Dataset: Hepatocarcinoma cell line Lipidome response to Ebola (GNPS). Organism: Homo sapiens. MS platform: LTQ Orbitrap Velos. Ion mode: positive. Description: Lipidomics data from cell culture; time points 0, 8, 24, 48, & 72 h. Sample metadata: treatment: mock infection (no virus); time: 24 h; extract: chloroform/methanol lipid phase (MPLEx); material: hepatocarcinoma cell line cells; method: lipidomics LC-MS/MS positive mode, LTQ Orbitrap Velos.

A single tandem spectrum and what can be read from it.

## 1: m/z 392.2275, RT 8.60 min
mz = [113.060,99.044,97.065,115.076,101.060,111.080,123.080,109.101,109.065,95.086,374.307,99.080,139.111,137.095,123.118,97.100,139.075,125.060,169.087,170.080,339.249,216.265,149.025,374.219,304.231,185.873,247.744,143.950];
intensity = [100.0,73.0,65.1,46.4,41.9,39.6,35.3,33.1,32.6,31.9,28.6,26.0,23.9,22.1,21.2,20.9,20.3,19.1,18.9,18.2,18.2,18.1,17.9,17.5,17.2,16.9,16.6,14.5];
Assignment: Ion formula probably C18H34NO8+.
Fragment ions: 95.086 C7H11+; 97.065 C6H9O+; 97.100 C7H13+; 99.044 C5H7O2+; 99.080 C6H11O+; 101.060 C5H9O2+; 109.065 C7H9O+; 109.101 C8H13+; 111.080 C7H11O+; 113.060 C6H9O2+; 115.076 C6H11O2+; 123.080 C8H11O+; 123.118 C9H15+; 125.060 C7H9O2+; 137.095 C9H13O+; 139.075 C8H11O2+; 139.111 C9H15O+
